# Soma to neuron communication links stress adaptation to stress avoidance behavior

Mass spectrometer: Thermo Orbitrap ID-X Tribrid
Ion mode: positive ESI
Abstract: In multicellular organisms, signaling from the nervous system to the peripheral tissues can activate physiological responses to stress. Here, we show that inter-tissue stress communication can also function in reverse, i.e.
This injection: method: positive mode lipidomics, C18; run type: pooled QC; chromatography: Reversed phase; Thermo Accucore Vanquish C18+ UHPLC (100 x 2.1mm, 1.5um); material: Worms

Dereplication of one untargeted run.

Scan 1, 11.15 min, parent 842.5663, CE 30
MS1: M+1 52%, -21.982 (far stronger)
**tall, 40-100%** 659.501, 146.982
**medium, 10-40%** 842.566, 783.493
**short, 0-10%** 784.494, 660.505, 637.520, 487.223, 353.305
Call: Likely formula C47H82NO8P ([M+Na]+, ion C47H82NNaO8P+). Confidence 0.97.
Fragment ions: 146.982 = C2H5NaO4P+ | 353.305 = C22H41O3+ | 637.520 = C42H69O4+ | 783.493 = C44H73NaO8P+ | 842.566 = precursor

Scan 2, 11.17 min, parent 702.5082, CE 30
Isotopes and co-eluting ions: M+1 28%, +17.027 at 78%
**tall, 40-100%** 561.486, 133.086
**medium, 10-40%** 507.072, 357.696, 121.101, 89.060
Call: Lipid: PE 33:2 (C38H72NO8P, [M+H]+). Sum composition; the individual chains are not resolved.
Fragment ions: 121.101 = C9H13+ | 561.486 = C36H65O4+

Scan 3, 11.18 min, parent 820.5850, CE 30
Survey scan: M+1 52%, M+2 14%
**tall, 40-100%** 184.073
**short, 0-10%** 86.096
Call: Likely formula C47H82NO8P ([M+H]+, ion C47H83NO8P+). Likely class: Glycerophospholipids. Confidence 0.96.
Fragment ions: 184.073 = C5H15NO4P+

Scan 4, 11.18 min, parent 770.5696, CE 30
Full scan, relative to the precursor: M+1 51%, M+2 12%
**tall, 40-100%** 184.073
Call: Likely formula C43H80NO8P ([M+H]+, ion C43H81NO8P+). Confidence 0.98.
Fragment ions: 184.073 = C5H15NO4P+

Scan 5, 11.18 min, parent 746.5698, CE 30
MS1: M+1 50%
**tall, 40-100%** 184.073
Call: Lipid PC 33:1 (C41H80NO8P, [M+H]+); chains and positions are not fixed. Confidence 0.96.
Fragment ions: 184.073 = C5H15NO4P+

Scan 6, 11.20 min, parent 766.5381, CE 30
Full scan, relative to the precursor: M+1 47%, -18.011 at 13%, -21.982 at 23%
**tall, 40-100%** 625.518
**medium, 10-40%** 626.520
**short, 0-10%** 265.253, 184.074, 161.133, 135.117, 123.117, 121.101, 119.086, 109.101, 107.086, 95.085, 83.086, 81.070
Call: The ion is C43H77NO8P+. Confidence 1.00.
Fragment ions: 81.070 = C6H9+ | 83.086 = C6H11+ | 95.085 = C7H11+ | 107.086 = C8H11+ | 109.101 = C8H13+ | 119.086 = C9H11+ | 121.101 = C9H13+ | 123.117 = C9H15+ | 135.117 = C10H15+ | 161.133 = C12H17+ | 184.074 = C5H15NO4P+ | 265.253 = C18H33O+ | 625.518 = C41H69O4+

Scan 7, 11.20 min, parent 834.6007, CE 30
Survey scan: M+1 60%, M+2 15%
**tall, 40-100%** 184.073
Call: Level 3: PC 40:6 | C48H84NO8P | [M+H]+. Sum composition; the individual chains are not resolved.
Fragment ions: 184.073 = C5H15NO4P+

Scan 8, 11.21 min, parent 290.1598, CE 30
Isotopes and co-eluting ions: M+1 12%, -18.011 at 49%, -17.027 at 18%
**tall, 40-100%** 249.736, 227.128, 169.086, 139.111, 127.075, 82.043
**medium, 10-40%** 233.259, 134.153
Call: The ion is C13H24NO6+. Confidence 0.92.
Fragment ions: 127.075 = C7H11O2+ | 139.111 = C9H15O+ | 169.086 = C9H13O3+ | 227.128 = C12H19O4+

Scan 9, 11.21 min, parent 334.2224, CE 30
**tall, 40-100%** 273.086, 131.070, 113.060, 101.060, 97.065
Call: The ion is C16H32NO6+. Confidence 0.95.
Fragment ions: 97.065 = C6H9O+ | 101.060 = C5H9O2+ | 113.060 = C6H9O2+ | 131.070 = C6H11O3+

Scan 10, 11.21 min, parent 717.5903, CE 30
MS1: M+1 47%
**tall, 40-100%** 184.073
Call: Lipid: SM 35:1;O2 (C40H81N2O6P, [M+H]+). Only the total of carbons and double bonds is known.
Fragment ions: 184.073 = C5H15NO4P+

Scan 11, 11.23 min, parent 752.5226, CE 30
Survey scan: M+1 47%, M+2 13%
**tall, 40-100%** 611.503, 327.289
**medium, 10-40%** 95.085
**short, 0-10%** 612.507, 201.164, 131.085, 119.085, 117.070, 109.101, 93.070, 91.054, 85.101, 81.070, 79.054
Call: Fragments are those of a phosphatidylethanolamine. Mass fits PE 37:5, C42H74NO8P, as [M+H]+.
Fragment ions: 79.054 = C6H7+ | 81.070 = C6H9+ | 85.101 = C6H13+ | 91.054 = C7H7+ | 93.070 = C7H9+ | 95.085 = C7H11+ | 109.101 = C8H13+ | 117.070 = C9H9+ | 119.085 = C9H11+ | 131.085 = C10H11+ | 201.164 = C15H21+ | 327.289 = C20H39O3+ | 611.503 = C40H67O4+

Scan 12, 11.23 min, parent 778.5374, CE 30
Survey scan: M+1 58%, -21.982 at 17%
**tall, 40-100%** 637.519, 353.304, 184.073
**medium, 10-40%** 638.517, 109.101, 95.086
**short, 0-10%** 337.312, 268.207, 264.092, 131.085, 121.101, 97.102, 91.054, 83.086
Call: The ion is C44H77NO8P+. Confidence 1.00.
Fragment ions: 83.086 = C6H11+ | 91.054 = C7H7+ | 95.086 = C7H11+ | 97.102 = C7H13+ | 109.101 = C8H13+ | 121.101 = C9H13+ | 131.085 = C10H11+ | 184.073 = C5H15NO4P+ | 353.304 = C22H41O3+ | 637.519 = C42H69O4+
